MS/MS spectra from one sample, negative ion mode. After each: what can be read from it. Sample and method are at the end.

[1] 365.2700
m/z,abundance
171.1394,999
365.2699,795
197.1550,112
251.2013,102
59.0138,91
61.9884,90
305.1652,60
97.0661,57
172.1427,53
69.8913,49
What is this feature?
Likely formula C22H38O4 ([M-H]-, ion C22H37O4-). CE 27.5.
Assigned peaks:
- 365.2699 C22H37O4- (precursor)
- 251.2013 C16H27O2-
- 197.1550 C12H21O2-
- 171.1394 C10H19O2-
- 97.0661 C6H9O-
- 59.0138 C2H3O2-

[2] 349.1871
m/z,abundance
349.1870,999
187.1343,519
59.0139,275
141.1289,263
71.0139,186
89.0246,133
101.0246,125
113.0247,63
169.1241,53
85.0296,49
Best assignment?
Likely formula C16H30O8 ([M-H]-, ion C16H29O8-). CE 27.5.
Assigned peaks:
- 349.1870 C16H29O8- (precursor)
- 187.1343 C10H19O3-
- 169.1241 C10H17O2-
- 141.1289 C9H17O-
- 113.0247 C5H5O3-
- 101.0246 C4H5O3-
- 89.0246 C3H5O3-
- 85.0296 C4H5O2-
- 71.0139 C3H3O2-
- 59.0139 C2H3O2-
Possible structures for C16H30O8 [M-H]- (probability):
- CCCCCCCCC(OC1OC(CO)C(O)C(O)C1O)C(=O)O (in silico) (0.16)
- not listed (0.84)

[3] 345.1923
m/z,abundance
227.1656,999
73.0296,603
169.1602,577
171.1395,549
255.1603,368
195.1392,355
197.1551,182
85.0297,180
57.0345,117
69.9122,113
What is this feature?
Composition C17H29O7-; not identified further. CE 27.5.
Assigned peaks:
- 255.1603 C14H23O4-
- 227.1656 C13H23O3-
- 197.1551 C12H21O2-
- 195.1392 C12H19O2-
- 171.1395 C10H19O2-
- 169.1602 C11H21O-
- 85.0297 C4H5O2-
- 73.0296 C3H5O2-
- 57.0345 C3H5O-

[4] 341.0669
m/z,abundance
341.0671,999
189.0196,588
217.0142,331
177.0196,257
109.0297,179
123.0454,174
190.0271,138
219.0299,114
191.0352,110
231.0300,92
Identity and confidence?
Likely formula C18H14O7 ([M-H]-, ion C18H13O7-). CE 27.5.
Assigned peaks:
- 341.0671 C18H13O7- (precursor)
- 231.0300 C12H7O5-
- 219.0299 C11H7O5-
- 191.0352 C10H7O4-
- 190.0271 C10H6O4-•
- 177.0196 C9H5O4-
- 123.0454 C7H7O2-
- 109.0297 C6H5O2-
Possible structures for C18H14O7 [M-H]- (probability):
- O=c1ccc2c(O)cc3c(c2o1)CC(O)C(c1ccc(O)c(O)c1)O3 (0.20)
- Phyllocoumarin, O=c1ccc2c3c(c(O)cc2o1)CC(O)C(c1ccc(O)c(O)c1)O3 (0.10)
- not listed (0.70)

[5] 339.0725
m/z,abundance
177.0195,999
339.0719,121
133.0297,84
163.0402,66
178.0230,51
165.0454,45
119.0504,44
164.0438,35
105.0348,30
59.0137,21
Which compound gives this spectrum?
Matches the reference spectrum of Esculin. Formula C15H16O9, ion [M-H]-, structure O=c1ccc2cc(OC3OC(CO)C(O)C(O)C3O)c(O)cc2o1. The spectrum does not separate it from Cichoriin (O=c1ccc2cc(O)c(OC3OC(CO)C(O)C(O)C3O)cc2o1). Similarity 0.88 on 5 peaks. CE 27.5.
Assigned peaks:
- 339.0719 C15H15O9- (precursor)
- 177.0195 C9H5O4-
- 133.0297 C8H5O2-
- 105.0348 C7H5O-

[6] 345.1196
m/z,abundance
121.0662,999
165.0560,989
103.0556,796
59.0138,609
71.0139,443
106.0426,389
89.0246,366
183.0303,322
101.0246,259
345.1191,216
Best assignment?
Likely formula C15H22O9 ([M-H]-, ion C15H21O9-). CE 27.5.
Assigned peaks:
- 345.1191 C15H21O9- (precursor)
- 183.0303 C8H7O5-
- 165.0560 C9H9O3-
- 121.0662 C8H9O-
- 106.0426 C7H6O-•
- 103.0556 C8H7-
- 101.0246 C4H5O3-
- 89.0246 C3H5O3-
- 71.0139 C3H3O2-
- 59.0138 C2H3O2-
Possible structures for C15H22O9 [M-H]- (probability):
- aucubin, OCC1=CC(O)C2C=COC(OC3OC(CO)C(O)C(O)C3O)C12 (0.22)
- 8-epi-Grandifloric acid, O=C(O)C1CCC2C=COC(OC3OC(CO)C(O)C(O)C3O)C21 (0.12)
- not listed (0.66)

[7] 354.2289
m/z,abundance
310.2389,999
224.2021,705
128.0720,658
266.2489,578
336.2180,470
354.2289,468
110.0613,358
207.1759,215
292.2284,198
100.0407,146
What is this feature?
Likely formula C19H33NO5 ([M-H]-, ion C19H32NO5-). CE 27.5.
Assigned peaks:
- 354.2289 C19H32NO5- (precursor)
- 336.2180 C19H30NO4-
- 310.2389 C18H32NO3-
- 292.2284 C18H30NO2-
- 266.2489 C17H32NO-
- 224.2021 C14H26NO-
- 207.1759 C14H23O-
- 128.0720 C6H10NO2-
- 110.0613 C6H8NO-
- 100.0407 C4H6NO2-

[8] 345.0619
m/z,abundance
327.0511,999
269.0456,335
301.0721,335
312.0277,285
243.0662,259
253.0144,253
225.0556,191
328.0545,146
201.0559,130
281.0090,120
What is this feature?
Likely formula C17H14O8 ([M-H]-, ion C17H13O8-). CE 27.5.
Assigned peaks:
- 327.0511 C17H11O7-
- 301.0721 C16H13O6-
- 269.0456 C15H9O5-
- 243.0662 C14H11O4-
- 225.0556 C14H9O3-
- 201.0559 C12H9O3-

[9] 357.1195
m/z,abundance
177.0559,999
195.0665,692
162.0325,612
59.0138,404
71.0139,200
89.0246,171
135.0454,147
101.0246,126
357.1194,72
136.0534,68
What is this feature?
Likely formula C16H22O9 ([M-H]-, ion C16H21O9-). CE 27.5.
Assigned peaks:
- 357.1194 C16H21O9- (precursor)
- 195.0665 C10H11O4-
- 177.0559 C10H9O3-
- 162.0325 C9H6O3-•
- 135.0454 C8H7O2-
- 101.0246 C4H5O3-
- 89.0246 C3H5O3-
- 71.0139 C3H3O2-
- 59.0138 C2H3O2-

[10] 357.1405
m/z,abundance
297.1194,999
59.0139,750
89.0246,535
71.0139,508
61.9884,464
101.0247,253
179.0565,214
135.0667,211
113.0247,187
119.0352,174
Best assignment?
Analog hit: Trehalose | OCC1OC(OC2OC(CO)C(O)C(O)C2O)C(O)C(O)C1O | [M+CH3COO]- | delta -43.9898 | -CO2. (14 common, 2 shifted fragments) Ion C13H25O11-, neutral C11H22O9. Likely change: a carboxyl group missing. The formula is firmer than the structure. CE 27.5.
Assigned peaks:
- 297.1194 C11H21O9-
- 179.0565 C6H11O6-
- 135.0667 C5H11O4-
- 119.0352 C4H7O4-
- 113.0247 C5H5O3-
- 101.0247 C4H5O3-
- 89.0246 C3H5O3-
- 71.0139 C3H3O2-
- 59.0139 C2H3O2-

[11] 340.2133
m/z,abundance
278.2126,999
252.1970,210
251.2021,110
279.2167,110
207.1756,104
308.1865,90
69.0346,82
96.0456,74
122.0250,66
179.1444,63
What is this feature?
Likely formula C18H31NO5 ([M-H]-, ion C18H30NO5-). CE 27.5.
Assigned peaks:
- 308.1865 C17H26NO4-
- 278.2126 C17H28NO2-
- 252.1970 C15H26NO2-
- 251.2021 C16H27O2-
- 207.1756 C14H23O-
- 179.1444 C12H19O-
- 122.0250 C6H4NO2-
- 96.0456 C5H6NO-
- 69.0346 C4H5O-

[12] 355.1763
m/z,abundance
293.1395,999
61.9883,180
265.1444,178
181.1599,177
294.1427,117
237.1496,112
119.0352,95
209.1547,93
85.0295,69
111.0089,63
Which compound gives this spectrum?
Best ion formula, uncertain: C18H27O7-. CE 27.5.
Assigned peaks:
- 293.1395 C16H21O5-
- 265.1444 C15H21O4-
- 237.1496 C14H21O3-
- 209.1547 C13H21O2-
- 181.1599 C12H21O-
- 119.0352 C4H7O4-
- 111.0089 C5H3O3-
- 85.0295 C4H5O2-

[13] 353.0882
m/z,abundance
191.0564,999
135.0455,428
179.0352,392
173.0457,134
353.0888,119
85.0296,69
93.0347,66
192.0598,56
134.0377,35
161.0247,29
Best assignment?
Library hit: Chlorogenic Acid; C16H18O9; [M-H]-; OC1C(O)CC(O)(C(=O)O)CC1OC(=O)C=Cc1ccc(O)c(O)c1. The isomer Cryptochlorogenic acid (O=C(C=Cc1ccc(O)c(O)c1)OC1C(O)CC(O)(C(=O)O)CC1O) fits about as well. CE 27.5.
Assigned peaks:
- 353.0888 C16H17O9- (precursor)
- 191.0564 C7H11O6-
- 179.0352 C9H7O4-
- 173.0457 C7H9O5-
- 161.0247 C9H5O3-
- 135.0455 C8H7O2-
- 93.0347 C6H5O-
- 85.0296 C4H5O2-

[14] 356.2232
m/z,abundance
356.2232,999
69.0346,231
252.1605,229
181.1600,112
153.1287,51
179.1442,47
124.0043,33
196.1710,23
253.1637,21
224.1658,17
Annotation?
Likely formula C22H31NO3 ([M-H]-, ion C22H30NO3-). CE 27.5.
Assigned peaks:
- 356.2232 C22H30NO3- (precursor)
- 252.1605 C14H22NO3-
- 224.1658 C13H22NO2-
- 196.1710 C12H22NO-
- 181.1600 C12H21O-
- 179.1442 C12H19O-
- 153.1287 C10H17O-
- 69.0346 C4H5O-

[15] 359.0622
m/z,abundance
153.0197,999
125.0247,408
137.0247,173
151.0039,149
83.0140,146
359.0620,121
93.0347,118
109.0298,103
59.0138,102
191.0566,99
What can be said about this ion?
Likely formula C14H16O11 ([M-H]-, ion C14H15O11-). CE 27.5.
Assigned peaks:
- 359.0620 C14H15O11- (precursor)
- 191.0566 C7H11O6-
- 153.0197 C7H5O4-
- 137.0247 C7H5O3-
- 125.0247 C6H5O3-
- 109.0298 C6H5O2-
- 93.0347 C6H5O-
- 83.0140 C4H3O2-
- 59.0138 C2H3O2-
Possible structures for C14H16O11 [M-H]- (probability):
- O=C(O)C(=O)c1c(O)cc(OC2OC(CO)C(O)C(O)C2O)cc1O (in silico) (0.09)
- O=C(O)C(=O)c1c(O)cc(O)cc1OC1OC(CO)C(O)C(O)C1O (in silico) (0.04)
- not listed (0.87)

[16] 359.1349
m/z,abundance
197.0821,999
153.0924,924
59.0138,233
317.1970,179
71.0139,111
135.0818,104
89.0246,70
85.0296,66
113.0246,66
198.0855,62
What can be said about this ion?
Likely formula C16H24O9 ([M-H]-, ion C16H23O9-). CE 27.5.
Assigned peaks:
- 197.0821 C10H13O4-
- 153.0924 C9H13O2-
- 135.0818 C9H11O-
- 113.0246 C5H5O3-
- 89.0246 C3H5O3-
- 85.0296 C4H5O2-
- 71.0139 C3H3O2-
- 59.0138 C2H3O2-

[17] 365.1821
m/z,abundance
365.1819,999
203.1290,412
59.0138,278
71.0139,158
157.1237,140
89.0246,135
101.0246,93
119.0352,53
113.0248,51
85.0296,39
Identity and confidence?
Likely formula C16H30O9 ([M-H]-, ion C16H29O9-). CE 27.5.
Assigned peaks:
- 365.1819 C16H29O9- (precursor)
- 203.1290 C10H19O4-
- 157.1237 C9H17O2-
- 119.0352 C4H7O4-
- 113.0248 C5H5O3-
- 101.0246 C4H5O3-
- 89.0246 C3H5O3-
- 85.0296 C4H5O2-
- 71.0139 C3H3O2-
- 59.0138 C2H3O2-

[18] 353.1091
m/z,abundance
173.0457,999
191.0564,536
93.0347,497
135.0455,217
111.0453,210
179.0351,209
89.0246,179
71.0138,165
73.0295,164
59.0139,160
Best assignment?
Likely formula C13H22O11 ([M-H]-, ion C13H21O11-). Likely class: Organooxygen compounds. CE 27.5.
Assigned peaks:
- 191.0564 C7H11O6-
- 179.0351 C9H7O4-
- 173.0457 C7H9O5-
- 135.0455 C8H7O2-
- 111.0453 C6H7O2-
- 93.0347 C6H5O-
- 89.0246 C3H5O3-
- 73.0295 C3H5O2-
- 71.0138 C3H3O2-
- 59.0139 C2H3O2-
Possible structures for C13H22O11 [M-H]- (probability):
- O=C(O)C1(O)CC(O)C(OC2OC(CO)C(O)C(O)C2O)C(O)C1 (in silico) (0.08)
- O=C(O)C1(OC2OC(CO)C(O)C(O)C2O)CC(O)C(O)C(O)C1 (in silico) (0.05)
- O=C(O)C1(O)CC(O)C(O)C(OC2OC(CO)C(O)C(O)C2O)C1 (in silico) (0.03)
- not listed (0.84)

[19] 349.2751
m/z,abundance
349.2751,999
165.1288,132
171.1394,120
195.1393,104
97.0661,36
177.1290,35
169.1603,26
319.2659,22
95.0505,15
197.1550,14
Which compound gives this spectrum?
Composition C22H37O3-; not identified further. CE 27.5.
Assigned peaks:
- 349.2751 C22H37O3- (precursor)
- 319.2659 C21H35O2-
- 197.1550 C12H21O2-
- 195.1393 C12H19O2-
- 177.1290 C12H17O-
- 171.1394 C10H19O2-
- 169.1603 C11H21O-
- 165.1288 C11H17O-
- 97.0661 C6H9O-
- 95.0505 C6H7O-

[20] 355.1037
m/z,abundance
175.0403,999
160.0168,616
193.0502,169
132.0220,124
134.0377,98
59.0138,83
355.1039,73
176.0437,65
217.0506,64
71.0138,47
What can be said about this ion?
Likely formula C16H20O9 ([M-H]-, ion C16H19O9-). Likely class: Cinnamic acids and derivatives. CE 27.5.
Assigned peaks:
- 355.1039 C16H19O9- (precursor)
- 217.0506 C12H9O4-
- 193.0502 C10H9O4-
- 175.0403 C10H7O3-
- 71.0138 C3H3O2-
- 59.0138 C2H3O2-
Possible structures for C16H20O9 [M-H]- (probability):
- COc1cc(C=CC(=O)OC2C(O)OC(CO)C(O)C2O)ccc1O (0.47)
- HY-N2723, COc1cc(C=CC(=O)OCC2OC(O)C(O)C(O)C2O)ccc1O (0.04)
- Feruloyl Hexoside, COc1cc(C=CC(=O)OC2OC(CO)C(O)C(O)C2O)ccc1O (0.04)
- not listed (0.45)

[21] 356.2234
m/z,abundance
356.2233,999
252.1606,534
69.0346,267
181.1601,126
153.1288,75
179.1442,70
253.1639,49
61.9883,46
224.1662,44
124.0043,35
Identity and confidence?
Likely formula C22H31NO3 ([M-H]-, ion C22H30NO3-). CE 27.5.
Assigned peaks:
- 356.2233 C22H30NO3- (precursor)
- 252.1606 C14H22NO3-
- 224.1662 C13H22NO2-
- 181.1601 C12H21O-
- 179.1442 C12H19O-
- 153.1288 C10H17O-
- 69.0346 C4H5O-

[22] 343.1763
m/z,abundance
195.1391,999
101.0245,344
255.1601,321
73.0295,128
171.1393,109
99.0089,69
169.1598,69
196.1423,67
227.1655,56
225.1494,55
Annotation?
Likely formula C17H28O7 ([M-H]-, ion C17H27O7-). CE 27.5.
Assigned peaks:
- 255.1601 C14H23O4-
- 227.1655 C13H23O3-
- 225.1494 C13H21O3-
- 195.1391 C12H19O2-
- 171.1393 C10H19O2-
- 169.1598 C11H21O-
- 101.0245 C4H5O3-
- 99.0089 C4H3O3-
- 73.0295 C3H5O2-

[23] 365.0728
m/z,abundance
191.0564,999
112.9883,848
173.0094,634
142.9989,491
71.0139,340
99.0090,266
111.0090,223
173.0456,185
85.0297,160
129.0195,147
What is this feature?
Composition C13H17O12-; not identified further. CE 27.5.
Assigned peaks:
- 191.0564 C7H11O6-
- 173.0456 C7H9O5-
- 173.0094 C6H5O6-
- 142.9989 C5H3O5-
- 129.0195 C5H5O4-
- 112.9883 C4HO4-
- 111.0090 C5H3O3-
- 99.0090 C4H3O3-
- 85.0297 C4H5O2-
- 71.0139 C3H3O2-

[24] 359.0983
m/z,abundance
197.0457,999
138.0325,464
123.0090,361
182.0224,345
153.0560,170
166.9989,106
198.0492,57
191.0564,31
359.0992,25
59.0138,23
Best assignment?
Likely formula C15H20O10 ([M-H]-, ion C15H19O10-). CE 27.5.
Assigned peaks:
- 359.0992 C15H19O10- (precursor)
- 197.0457 C9H9O5-
- 182.0224 C8H6O5-•
- 153.0560 C8H9O3-
- 138.0325 C7H6O3-•

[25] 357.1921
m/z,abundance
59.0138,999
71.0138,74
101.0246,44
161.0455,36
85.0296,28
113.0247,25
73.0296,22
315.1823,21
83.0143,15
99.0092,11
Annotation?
Likely formula C18H30O7 ([M-H]-, ion C18H29O7-). CE 27.5.
Assigned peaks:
- 101.0246 C4H5O3-
- 71.0138 C3H3O2-
- 59.0138 C2H3O2-

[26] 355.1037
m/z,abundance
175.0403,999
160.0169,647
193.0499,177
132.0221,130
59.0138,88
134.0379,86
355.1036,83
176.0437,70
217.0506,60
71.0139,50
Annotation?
Likely formula C16H20O9 ([M-H]-, ion C16H19O9-). CE 27.5.
Assigned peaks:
- 355.1036 C16H19O9- (precursor)
- 217.0506 C12H9O4-
- 193.0499 C10H9O4-
- 175.0403 C10H7O3-
- 71.0139 C3H3O2-
- 59.0138 C2H3O2-
Possible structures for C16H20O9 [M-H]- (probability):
- COc1cc(C=CC(=O)OC2C(O)OC(CO)C(O)C2O)ccc1O (0.47)
- HY-N2723, COc1cc(C=CC(=O)OCC2OC(O)C(O)C(O)C2O)ccc1O (0.04)
- Feruloyl Hexoside, COc1cc(C=CC(=O)OC2OC(CO)C(O)C(O)C2O)ccc1O (0.04)
- not listed (0.45)

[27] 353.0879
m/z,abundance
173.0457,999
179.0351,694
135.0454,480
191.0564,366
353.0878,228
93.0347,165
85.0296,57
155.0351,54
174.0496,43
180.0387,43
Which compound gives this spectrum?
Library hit: Cryptochlorogenic acid; C16H18O9; [M-H]-; c1c(C=CC(=O)OC2C(O)CC(O)(C(=O)O)CC2O)ccc(O)c1O. CE 27.5.
Assigned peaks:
- 353.0878 C16H17O9- (precursor)
- 191.0564 C7H11O6- quinate
- 179.0351 C9H7O4- caffeate
- 173.0457 C7H9O5- from *C1C(O)CC(O)(C(=O)O)CC1O
- 155.0351 C7H7O4-
- 135.0454 C8H7O2- from *C=Cc1ccc(O)c(O)c1
- 93.0347 C6H5O-
- 85.0296 C4H5O2-

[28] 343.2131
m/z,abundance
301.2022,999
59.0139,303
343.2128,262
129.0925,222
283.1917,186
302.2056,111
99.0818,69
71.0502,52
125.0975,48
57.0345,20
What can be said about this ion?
Composition C18H31O6-; not identified further. CE 27.5.
Assigned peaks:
- 343.2128 C18H31O6- (precursor)
- 301.2022 C16H29O5-
- 283.1917 C16H27O4-
- 129.0925 C7H13O2-
- 125.0975 C8H13O-
- 99.0818 C6H11O-
- 71.0502 C4H7O-
- 59.0139 C2H3O2-

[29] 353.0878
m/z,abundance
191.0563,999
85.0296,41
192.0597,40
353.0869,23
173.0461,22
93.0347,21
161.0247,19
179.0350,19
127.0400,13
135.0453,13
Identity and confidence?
[M-H]- of Chlorogenic Acid (C16H18O9); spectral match. O=C(C=Cc1ccc(O)c(O)c1)OC1CC(O)(C(=O)O)CC(O)C1O Ambiguous: 1-Caffeoylquinic acid (O=C(C=Cc1ccc(O)c(O)c1)OC1(C(=O)O)CC(O)C(O)C(O)C1) fits too. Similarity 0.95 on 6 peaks. CE 27.5.
Assigned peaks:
- 353.0869 C16H17O9- (precursor)
- 191.0563 C7H11O6-
- 173.0461 C7H9O5-
- 161.0247 C9H5O3-
- 135.0453 C8H7O2-
- 127.0400 C6H7O3-

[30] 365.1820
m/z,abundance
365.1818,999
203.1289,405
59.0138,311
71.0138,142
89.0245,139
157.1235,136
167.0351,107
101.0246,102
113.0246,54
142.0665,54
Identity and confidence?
Likely formula C16H30O9 ([M-H]-, ion C16H29O9-). CE 27.5.
Assigned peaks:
- 365.1818 C16H29O9- (precursor)
- 203.1289 C10H19O4-
- 167.0351 C8H7O4-
- 157.1235 C9H17O2-
- 113.0246 C5H5O3-
- 101.0246 C4H5O3-
- 89.0245 C3H5O3-
- 71.0138 C3H3O2-
- 59.0138 C2H3O2-

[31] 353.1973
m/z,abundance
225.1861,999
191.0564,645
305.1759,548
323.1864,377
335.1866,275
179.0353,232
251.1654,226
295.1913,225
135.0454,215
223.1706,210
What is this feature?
Composition C19H29O6-; not identified further. CE 27.5.
Assigned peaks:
- 335.1866 C19H27O5-
- 323.1864 C18H27O5-
- 305.1759 C18H25O4-
- 295.1913 C17H27O4-
- 251.1654 C15H23O3-
- 225.1861 C14H25O2-
- 223.1706 C14H23O2-
- 191.0564 C7H11O6-
- 179.0353 C9H7O4-
- 135.0454 C8H7O2-

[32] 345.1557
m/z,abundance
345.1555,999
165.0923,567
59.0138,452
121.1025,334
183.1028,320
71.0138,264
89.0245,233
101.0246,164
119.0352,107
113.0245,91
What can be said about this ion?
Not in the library, but it fragments like Hydroxytyrosol 1-O-glucoside (OCC1OC(OCCc2ccc(O)c(O)c2)C(O)C(O)C1O) offset by +30.0470 = +C2H6. (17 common, 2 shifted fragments) So [M-H]- of C16H26O8. The link is tentative. CE 27.5.
Assigned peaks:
- 345.1555 C16H25O8- (precursor)
- 183.1028 C10H15O3-
- 165.0923 C10H13O2-
- 119.0352 C4H7O4-
- 113.0245 C5H5O3-
- 101.0246 C4H5O3-
- 89.0245 C3H5O3-
- 71.0138 C3H3O2-
- 59.0138 C2H3O2-

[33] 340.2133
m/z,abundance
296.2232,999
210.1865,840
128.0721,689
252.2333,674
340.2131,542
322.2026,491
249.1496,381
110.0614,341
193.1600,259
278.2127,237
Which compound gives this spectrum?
Likely formula C18H31NO5 ([M-H]-, ion C18H30NO5-). CE 27.5.
Assigned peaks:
- 340.2131 C18H30NO5- (precursor)
- 322.2026 C18H28NO4-
- 296.2232 C17H30NO3-
- 278.2127 C17H28NO2-
- 252.2333 C16H30NO-
- 249.1496 C15H21O3-
- 210.1865 C13H24NO-
- 193.1600 C13H21O-
- 128.0721 C6H10NO2-
- 110.0614 C6H8NO-

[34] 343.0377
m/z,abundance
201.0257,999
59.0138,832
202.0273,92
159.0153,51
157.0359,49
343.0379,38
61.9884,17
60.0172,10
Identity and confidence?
No confident match or formula. CE 27.5.

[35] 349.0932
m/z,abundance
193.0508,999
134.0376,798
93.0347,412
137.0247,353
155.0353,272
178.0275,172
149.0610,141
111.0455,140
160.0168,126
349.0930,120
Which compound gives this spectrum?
Composition C17H17O8-; not identified further. Likely class: Cinnamic acids and derivatives. CE 27.5.
Assigned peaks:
- 349.0930 C17H17O8- (precursor)
- 193.0508 C10H9O4-
- 178.0275 C9H6O4-•
- 155.0353 C7H7O4-
- 149.0610 C9H9O2-
- 137.0247 C7H5O3-
- 134.0376 C8H6O2-•
- 111.0455 C6H7O2-
- 93.0347 C6H5O-

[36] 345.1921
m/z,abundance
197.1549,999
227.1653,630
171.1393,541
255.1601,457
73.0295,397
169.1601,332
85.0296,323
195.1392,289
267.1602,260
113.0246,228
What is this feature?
Composition C17H29O7-; not identified further. CE 27.5.
Assigned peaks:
- 267.1602 C15H23O4-
- 255.1601 C14H23O4-
- 227.1653 C13H23O3-
- 197.1549 C12H21O2-
- 195.1392 C12H19O2-
- 171.1393 C10H19O2-
- 169.1601 C11H21O-
- 113.0246 C5H5O3-
- 85.0296 C4H5O2-
- 73.0295 C3H5O2-

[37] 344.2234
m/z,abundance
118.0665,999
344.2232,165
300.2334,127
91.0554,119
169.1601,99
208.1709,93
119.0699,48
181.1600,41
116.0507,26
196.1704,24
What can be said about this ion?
Likely formula C21H31NO3 ([M-H]-, ion C21H30NO3-). CE 27.5.
Assigned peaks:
- 344.2232 C21H30NO3- (precursor)
- 300.2334 C20H30NO-
- 208.1709 C13H22NO-
- 181.1600 C12H21O-
- 169.1601 C11H21O-
- 118.0665 C8H8N-
- 91.0554 C7H7-

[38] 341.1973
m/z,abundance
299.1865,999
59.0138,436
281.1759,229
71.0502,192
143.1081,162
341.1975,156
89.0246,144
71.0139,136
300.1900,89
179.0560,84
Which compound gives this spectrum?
Composition C18H29O6-; not identified further. CE 27.5.
Assigned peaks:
- 341.1975 C18H29O6- (precursor)
- 299.1865 C16H27O5-
- 281.1759 C16H25O4-
- 179.0560 C6H11O6-
- 143.1081 C8H15O2-
- 89.0246 C3H5O3-
- 71.0502 C4H7O-
- 71.0139 C3H3O2-
- 59.0138 C2H3O2-

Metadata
Species named by the depositors: Houttuynia cordata
Acquired on: Q Exactive
Data set: Reference metabolome of Houttuynia cordata, several tissues, redundant spectra removed
